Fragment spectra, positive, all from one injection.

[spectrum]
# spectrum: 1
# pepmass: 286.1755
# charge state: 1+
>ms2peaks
[70.0655, 111] "C4H8N+"
[84.0810, 85] "C5H10N+"
[86.0602, 33]
[86.0966, 103] "C5H12N+"
[112.0757, 999] "C6H10NO+ (C7H14N2O3 lost)"
[116.0707, 307] "C5H10NO2+ (C8H14N2O2 lost)"
[142.1227, 98] "C8H16NO+ (C5H8N2O3 lost)"
[143.1178, 121] "C7H15N2O+ (C6H9NO3 lost)"
[197.0713, 35]
[240.1141, 112]
[264.0173, 42]
[269.0914, 88]
[282.0284, 98]
[286.1762, 334] "C13H24N3O4+ (precursor)"
Interpretation: Likely formula C13H23N3O4 ([M+H]+, ion C13H24N3O4+). Class: Carboxylic acids and derivatives. Eluted at 89 s.
Candidates for C13H23N3O4 [M+H]+, with the chance of each: Gly-Ile-Pro, CCC(C)C(NC(=O)CN)C(=O)N1CCCC1C(=O)O, p=7%; Gly-Leu-Pro, CC(C)CC(NC(=O)CN)C(=O)N1CCCC1C(=O)O, p=5%; something else, p=88%

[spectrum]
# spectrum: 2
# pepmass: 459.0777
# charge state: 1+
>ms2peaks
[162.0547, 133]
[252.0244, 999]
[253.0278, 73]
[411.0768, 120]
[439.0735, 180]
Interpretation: Unknown. Eluted at 97 s.

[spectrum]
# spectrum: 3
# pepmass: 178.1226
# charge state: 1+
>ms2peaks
[55.9349, 64]
[58.0656, 213] "C3H8N+ (C8H8O lost)"
[88.0217, 77]
[90.9478, 30]
[91.0542, 162] "C7H7+ (C4H9NO lost)"
[102.9483, 23]
[113.9638, 18]
[119.0492, 561] "C8H7O+ (C3H9N lost)"
[125.9617, 22]
[126.9720, 22]
[128.9510, 189]
[131.0396, 28]
[131.9742, 87]
[132.0440, 26]
[135.9454, 75]
[141.9587, 27]
[145.0373, 79]
[146.9614, 99]
[149.9853, 61]
[153.9563, 23]
[154.0423, 26]
[155.9746, 96]
[172.9517, 26]
[178.1227, 999] "C11H16NO+ (precursor)"
Interpretation: Ion formula C11H16NO+; adduct and structure open. Eluted at 97 s.
Candidates for C11H16NO [M]+, with the chance of each: (2-formylphenyl)methyl-trimethylazanium, C[N+](C)(C)Cc1ccccc1C=O, p=28%; trimethyl(phenacyl)azanium, C[N+](C)(C)CC(=O)c1ccccc1, p=17%; (3-formylphenyl)methyl-trimethylazanium, C[N+](C)(C)Cc1cccc(C=O)c1, p=11%; (4-formylphenyl)methyl-trimethylazanium, C[N+](C)(C)Cc1ccc(C=O)cc1, p=7%; something else, p=37%

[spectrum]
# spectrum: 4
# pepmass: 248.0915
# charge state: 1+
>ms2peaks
[84.0810, 49] "C5H10N+ (C8H4O4 lost)"
[84.9597, 45]
[119.0491, 86] "C8H7O+ (C5H7NO3 lost)"
[123.0441, 213] "C7H7O2+ (C6H7NO2 lost)"
[146.0599, 55] "C9H8NO+ (C4H6O3 lost)"
[147.0442, 96] "C9H7O2+ (C4H7NO2 lost)"
[165.0549, 155] "C9H9O3+ (C4H5NO lost)"
[172.0760, 56] "C11H10NO+ (C2H4O3 lost)"
[192.9108, 49]
[200.0715, 48] "C12H10NO2+ (CH4O2 lost)"
[202.0862, 999] "C12H12NO2+ (CH2O2 lost)"
[203.0906, 77]
[231.1127, 65]
Interpretation: Likely formula C13H13NO4 ([M+H]+, ion C13H14NO4+). Eluted at 71 s.
Candidates for C13H13NO4 [M+H]+, with the chance of each: 2-(but-2-ynoylamino)-3-(4-hydroxyphenyl)propanoic acid, CC#CC(=O)NC(Cc1ccc(O)cc1)C(=O)O, p=38%; something else, p=62%

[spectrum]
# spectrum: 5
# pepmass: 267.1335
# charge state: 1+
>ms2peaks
[55.0547, 61]
[56.0500, 74] "C3H6N+"
[72.0811, 38] "C4H10N+ (C9H9NO4 lost)"
[74.0603, 999] "C3H8NO+ (C10H11NO3 lost)"
[83.0493, 38]
[84.0809, 46] "C5H10N+ (C8H9NO4 lost)"
[96.0444, 50]
[101.0599, 89]
[120.0809, 397] "C8H10N+ (C5H9NO4 lost)"
[125.0708, 37]
[136.0619, 53]
[166.0864, 478] "C9H12NO2+ (C4H7NO2 lost)"
[167.0811, 352]
[221.1285, 123] "C12H17N2O2+ (CH2O2 lost)"
[249.1234, 57] "C13H17N2O3+ (H2O lost)"
[267.1341, 662] "C13H19N2O4+ (precursor)"
Interpretation: Tentative: H-Thr-Phe-OH (C13H18N2O4, [M+H]+), CC(O)C(N)C(=O)NC(Cc1ccccc1)C(=O)O, or a close isomer. Eluted at 54 s.

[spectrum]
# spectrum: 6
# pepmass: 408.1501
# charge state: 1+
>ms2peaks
[60.0448, 75] "C2H6NO+"
[106.0654, 45] "C7H8N+"
[122.0602, 43] "C7H8NO+"
[134.0601, 117] "C8H8NO+"
[136.0395, 63] "C7H6NO2+"
[138.0552, 48] "C7H8NO2+"
[150.0549, 180] "C8H8NO2+"
[151.0390, 395] "C8H7O3+"
[152.0708, 45] "C8H10NO2+"
[160.0393, 46] "C9H6NO2+"
[161.0234, 36]
[178.0498, 273] "C9H8NO3+"
[179.0339, 999] "C9H7O4+"
[180.0375, 46]
[182.0449, 132] "C8H8NO4+"
[192.0658, 44] "C10H10NO3+"
[196.0602, 172] "C9H10NO4+"
[220.0610, 79] "C11H10NO4+ (C5H16O7 lost)"
[238.0710, 188]
[256.0823, 36]
[298.0925, 46] "C13H16NO7+ (C3H10O4 lost)"
[316.1041, 41] "C13H18NO8+ (C3H8O3 lost)"
[340.1040, 40]
[358.1137, 218] "C15H20NO9+ (CH6O2 lost)"
Interpretation: Ion formula C16H26NO11+; adduct and structure open. Eluted at 55 s.

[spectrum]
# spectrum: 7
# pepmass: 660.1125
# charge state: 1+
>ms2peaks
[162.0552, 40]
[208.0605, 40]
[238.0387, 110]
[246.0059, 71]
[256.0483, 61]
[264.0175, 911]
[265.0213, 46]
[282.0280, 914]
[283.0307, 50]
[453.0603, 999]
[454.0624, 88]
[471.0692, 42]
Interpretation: Unassigned. Eluted at 94 s.

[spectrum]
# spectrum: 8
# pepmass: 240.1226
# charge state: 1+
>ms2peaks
[55.0547, 107] "C4H7+ (C8H11NO4 lost)"
[70.0655, 38] "C4H8N+ (C8H10O4 lost)"
[83.0494, 34] "C5H7O+ (C7H11NO3 lost)"
[84.0809, 74] "C5H10N+ (C7H8O4 lost)"
[86.0961, 23]
[89.0597, 28] "C4H9O2+ (C8H9NO2 lost)"
[101.0596, 211] "C5H9O2+ (C7H9NO2 lost)"
[127.0388, 41] "C6H7O3+ (C6H11NO lost)"
[130.0861, 22]
[140.0706, 567] "C7H10NO2+ (C5H8O2 lost)"
[194.0813, 39] "C10H12NO3+ (C2H6O lost)"
[194.9429, 37]
[198.0759, 25] "C9H12NO4+ (C3H6 lost)"
[217.9589, 41]
[221.1280, 96]
[240.1228, 999] "C12H18NO4+ (precursor)"
Interpretation: Ion formula C12H18NO4+; adduct and structure open. Eluted at 62 s.
Candidates for C12H17NO4 [M+H]+, with the chance of each: CCc1c(O)c(=O)ccn1CCCCC(=O)O (in silico), p=17%; something else, p=83%

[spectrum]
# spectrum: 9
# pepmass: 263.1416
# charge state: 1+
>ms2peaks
[56.0500, 383] "C3H6N+"
[61.0110, 110] "C2H5S+"
[70.0654, 60] "C4H8N+ (C7H15NO3S lost)"
[74.0604, 35]
[86.0966, 36]
[104.0529, 999] "C4H10NS+ (C7H13NO3 lost)"
[116.0707, 202] "C5H10NO2+ (C6H13NOS lost)"
[120.0809, 179] "C8H10N+ (C3H13NO3S lost)"
[132.1023, 32]
[215.1395, 69] "C10H19N2O3+ (CH4S lost)"
[220.0290, 32]
[238.0390, 69]
[263.1406, 148] "C11H23N2O3S+ (precursor)"
Interpretation: Likely formula C11H22N2O3S ([M+H]+, ion C11H23N2O3S+). Eluted at 100 s.
Candidates for C11H22N2O3S [M+H]+, with the chance of each: methionylisoleucine, CCC(C)C(NC(=O)C(N)CCSC)C(=O)O, p=30%; Met-Leu, CSCCC(N)C(=O)NC(CC(C)C)C(=O)O, p=17%; something else, p=53%

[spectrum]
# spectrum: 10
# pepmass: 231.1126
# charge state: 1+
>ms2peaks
[74.0239, 66] "C2H4NO2+ (C11H11N lost)"
[130.0651, 166] "C9H8N+ indolylmethyl (quinolinium)"
[144.0811, 71] "C10H10N+ (C3H5NO2 lost)"
[146.0599, 120] "C9H8NO+ (C4H7NO lost)"
[154.0646, 57] "C11H8N+ (C2H7NO2 lost)"
[158.0965, 999] "C11H12N+ (C2H3NO2 lost)"
[159.1008, 62]
[168.0809, 200] "C12H10N+ (CH5NO2 lost)"
[188.0706, 328] "C11H10NO2+ (C2H5N lost)"
[208.9553, 43]
[214.0862, 256] "C13H12NO2+ (NH3 lost)"
[231.1127, 148] "C13H15N2O2+ (precursor)"
Interpretation: [M+H]+, C13H14N2O2, c1cccc2[nH]c3c(c12)CC(C(=O)O)NC3C, Tetrahydroharman-3-carboxylic acid [level 2]. Eluted at 107 s.

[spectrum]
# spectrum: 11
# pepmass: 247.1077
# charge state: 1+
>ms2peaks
[84.0809, 59] "C5H10N+ (C8H5NO3 lost)"
[124.0872, 36]
[130.0651, 72] "C9H8N+ (C4H7NO3 lost)"
[144.0804, 102] "C10H10N+ (C3H5NO3 lost)"
[146.0601, 101] "C9H8NO+ (C4H7NO2 lost)"
[155.1176, 35]
[156.0809, 999] "C11H10N+ (C2H5NO3 lost)"
[157.0841, 84]
[160.0756, 98] "C10H10NO+ (C3H5NO2 lost)"
[168.0805, 98] "C12H10N+ (CH5NO3 lost)"
[170.0601, 111] "C11H8NO+ (C2H7NO2 lost)"
[174.0912, 239] "C11H12NO+ (C2H3NO2 lost)"
[183.0914, 61] "C12H11N2+ (CH2O2 + H2O lost)"
[184.0757, 151] "C12H10NO+ (CH5NO2 lost)"
[188.0705, 137] "C11H10NO2+ (C2H5NO lost)"
[201.1019, 60] "C12H13N2O+ (CH2O2 lost)"
[202.0863, 156] "C12H12NO2+ (CH3NO lost)"
[212.0706, 69] "C13H10NO2+ (H2O + NH3 lost)"
[224.9263, 61]
[229.0964, 112] "C13H13N2O2+ (H2O lost)"
[230.0812, 253] "C13H12NO3+ (NH3 lost)"
Interpretation: Likely formula C13H14N2O3 ([M+H]+, ion C13H15N2O3+). Eluted at 81 s.
Candidates for C13H14N2O3 [M+H]+, with the chance of each: O=C(O)C1Cc2c([nH]c3ccccc23)C(CO)N1, p=43%; 2-amino-5-(1H-indol-3-yl)-4-oxopentanoic acid, NC(CC(=O)Cc1c[nH]c2ccccc12)C(=O)O, p=4%; something else, p=53%

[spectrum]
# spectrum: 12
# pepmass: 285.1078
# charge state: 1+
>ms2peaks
[84.0809, 236] "C5H10N+"
[116.0707, 59] "C5H10NO2+ (C7H7NO4 lost)"
[130.0863, 111] "C6H12NO2+ (C6H5NO4 lost)"
[134.0965, 999] "C9H12N+ (C3H5NO6 lost)"
[135.1000, 61]
[178.0861, 66] "C10H12NO2+ (C2H5NO4 lost)"
[197.1284, 341] "C10H17N2O2+ (C2O4 lost)"
[239.1008, 32]
Interpretation: Formula only (level 4): C12H16N2O6, [M+H]+. Eluted at 112 s.

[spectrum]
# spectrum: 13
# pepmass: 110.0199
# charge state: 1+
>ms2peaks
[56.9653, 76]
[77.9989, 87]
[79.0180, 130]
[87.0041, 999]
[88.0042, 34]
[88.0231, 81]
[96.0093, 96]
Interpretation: Unassigned. Eluted at 96 s.

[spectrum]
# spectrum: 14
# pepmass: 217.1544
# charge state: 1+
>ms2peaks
[72.0812, 155] "C4H10N+ (C6H11NO3 lost)"
[86.0966, 999] "C5H12N+ (C5H9NO3 lost)"
[144.0809, 102]
[145.0758, 35]
[146.1176, 899] "C7H16NO2+ (C3H5NO lost)"
[157.0261, 48]
[157.1335, 194] "C8H17N2O+ (C2H4O2 lost)"
[158.0813, 43] "C7H12NO3+ (C3H9N lost)"
[176.9719, 42]
[182.1175, 173] "C10H16NO2+ (H2O + NH3 lost)"
[193.9475, 42]
[194.9437, 550]
[194.9817, 38]
[200.1280, 246] "C10H18NO3+ (NH3 lost)"
[217.1556, 40] "C10H21N2O3+ (precursor)"
Interpretation: Likely formula C10H20N2O3 ([M+H]+, ion C10H21N2O3+). Eluted at 110 s.

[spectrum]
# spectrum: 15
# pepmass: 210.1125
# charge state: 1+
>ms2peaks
[69.0703, 44] "C5H9+ (C6H7NO3 lost)"
[73.0286, 24] "C3H5O2+ (C8H11NO lost)"
[73.0651, 16] "C4H9O+ (C7H7NO2 lost)"
[96.0444, 341] "C5H6NO+ (C6H10O2 lost)"
[122.0600, 33] "C7H8NO+ (C4H8O2 lost)"
[144.9610, 13]
[164.0705, 17] "C9H10NO2+ (C2H6O lost)"
[182.0449, 112]
[186.9660, 21]
[210.1127, 999] "C11H16NO3+ (precursor)"
Interpretation: Ion formula C11H16NO3+; adduct and structure open. Eluted at 83 s.

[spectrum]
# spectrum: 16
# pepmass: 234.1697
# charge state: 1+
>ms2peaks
[58.9607, 44]
[62.0603, 56] "C2H8NO+ (C9H16O3 lost)"
[84.0809, 33]
[84.9597, 219]
[86.0963, 32]
[95.0855, 65] "C7H11+ (C4H13NO4 lost)"
[99.9870, 33]
[104.0705, 204] "C4H10NO2+ (C7H14O2 lost)"
[112.1119, 38]
[117.9972, 35]
[118.0863, 42] "C5H12NO2+ (C6H12O2 lost)"
[132.0651, 185] "C5H10NO3+ (C6H14O lost)"
[134.0962, 55] "C9H12N+ (C2H12O4 lost)"
[146.0598, 40]
[147.0437, 115]
[156.1382, 737] "C9H18NO+ (C2H6O3 lost)"
[160.0759, 133]
[174.1488, 999] "C9H20NO2+ (C2H4O2 lost)"
[175.1524, 32]
[179.1064, 39]
[188.0703, 39]
[193.9294, 43]
[198.1492, 38]
[210.9505, 190]
[216.1589, 315] "C11H22NO3+ (H2O lost)"
[218.0443, 33]
[228.9610, 41]
[234.1701, 639] "C11H24NO4+ (precursor)"
Interpretation: Ion formula C11H24NO4+; adduct and structure open. Class: Carboxylic acids and derivatives. Eluted at 107 s.

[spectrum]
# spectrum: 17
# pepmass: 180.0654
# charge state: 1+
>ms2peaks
[72.0809, 49]
[79.0545, 59] "C6H7+ (C3H3NO3 lost)"
[80.0496, 63] "C5H6N+ (C4H4O3 lost)"
[84.0810, 55]
[106.0652, 225] "C7H8N+ (C2H2O3 lost)"
[108.0444, 999] "C6H6NO+ (C3H4O2 lost)"
[109.0479, 31]
[111.9683, 193]
[120.0807, 41]
[129.9790, 68]
[134.0601, 391] "C8H8NO+ (CH2O2 lost)"
[139.9635, 48]
[139.9823, 62]
[152.0707, 465] "C8H10NO2+ (CO lost)"
[157.9742, 38]
[157.9926, 31]
[174.9849, 44]
[180.0662, 84] "C9H10NO3+ (precursor)"
Interpretation: Ion formula C9H10NO3+; adduct and structure open. Eluted at 72 s.
Candidates, with the chance of each: 2-[2-formyl-5-(hydroxymethyl)pyrrol-1-yl]propanoic acid, CC(C(=O)O)n1c(C=O)ccc1CO as [M+H-H2O]+ (in silico), p=8%; CC1C(=O)OCc2ccc(C=O)n21 as [M+H]+, p=4%; something else, p=88%

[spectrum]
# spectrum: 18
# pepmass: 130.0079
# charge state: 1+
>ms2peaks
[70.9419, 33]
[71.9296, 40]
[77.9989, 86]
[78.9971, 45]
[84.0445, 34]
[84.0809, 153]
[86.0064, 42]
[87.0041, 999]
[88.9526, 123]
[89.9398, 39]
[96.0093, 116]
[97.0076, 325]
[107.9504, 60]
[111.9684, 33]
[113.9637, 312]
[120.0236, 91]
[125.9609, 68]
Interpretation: No confident match or formula. Eluted at 76 s.

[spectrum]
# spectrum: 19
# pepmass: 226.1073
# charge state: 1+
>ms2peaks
[55.0547, 120] "C4H7+ (C7H9NO4 lost)"
[69.0703, 22] "C5H9+ (C6H7NO4 lost)"
[82.0653, 20]
[83.0493, 74] "C5H7O+ (C6H9NO3 lost)"
[84.0809, 41] "C5H10N+ (C6H6O4 lost)"
[84.9595, 24]
[90.9767, 39]
[91.0540, 23] "C7H7+ (C4H9NO4 lost)"
[101.0598, 198] "C5H9O2+ (C6H7NO2 lost)"
[106.0655, 23] "C7H8N+ (C4H8O4 lost)"
[126.0551, 538] "C6H8NO2+ (C5H8O2 lost)"
[134.0606, 43] "C8H8NO+ (C3H8O3 lost)"
[138.0552, 111] "C7H8NO2+ (C4H8O2 lost)"
[149.0972, 26]
[152.0708, 124] "C8H10NO2+ (C3H6O2 lost)"
[162.0067, 29]
[162.0552, 167] "C9H8NO2+ (C2H8O2 lost)"
[166.0502, 45] "C8H8NO3+ (C3H8O lost)"
[167.1062, 31] "C10H15O2+ (CHNO2 lost)"
[174.9848, 23]
[180.0656, 139] "C9H10NO3+ (C2H6O lost)"
[180.1015, 27] "C10H14NO2+ (CH2O2 lost)"
[184.9688, 163]
[198.0763, 95] "C9H12NO4+ (C2H4 lost)"
[203.9385, 31]
[208.0965, 27] "C11H14NO3+ (H2O lost)"
[208.9445, 33]
[226.1077, 999] "C11H16NO4+ (precursor)"
Interpretation: Likely formula C11H15NO4 ([M+H]+, ion C11H16NO4+). Eluted at 101 s.

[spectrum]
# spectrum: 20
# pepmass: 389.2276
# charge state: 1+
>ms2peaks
[70.0655, 52] "C4H8N+"
[72.0810, 33]
[82.0652, 108] "C5H8N+"
[84.0809, 999] "C5H10N+"
[86.0966, 31]
[98.0964, 172] "C6H12N+"
[128.0706, 638] "C6H10NO2+"
[130.0863, 458] "C6H12NO2+"
[142.0863, 256] "C7H12NO2+"
[147.1127, 35]
[186.0762, 91] "C8H12NO4+"
[203.1025, 470] "C8H15N2O4+ (C10H18O3 lost)"
[389.2277, 297] "C18H33N2O7+ (precursor)"
Interpretation: Likely formula C18H32N2O7 ([M+H]+, ion C18H33N2O7+). Class: Carboxylic acids and derivatives. Eluted at 108 s.

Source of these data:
Sample origin: Mus musculus
Acquired on: Q Exactive
Preparation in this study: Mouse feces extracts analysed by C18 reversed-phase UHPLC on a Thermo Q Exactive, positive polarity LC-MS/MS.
Sample: material: feces; medium: normal chow diet; genotype: Fpr1 knockout
Dataset: SEED - Fpr1
